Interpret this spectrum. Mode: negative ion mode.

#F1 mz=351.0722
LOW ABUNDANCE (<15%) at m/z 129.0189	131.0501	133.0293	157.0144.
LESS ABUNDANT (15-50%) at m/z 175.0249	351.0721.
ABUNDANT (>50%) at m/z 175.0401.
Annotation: Ion C16H15O9-, likely [M-H]- of C16H16O9; structure open. Confidence 1.00.
Annotated peaks: 351.0721: C16H15O9- (precursor) | 175.0401: C10H7O3- | 175.0249: C6H7O6-
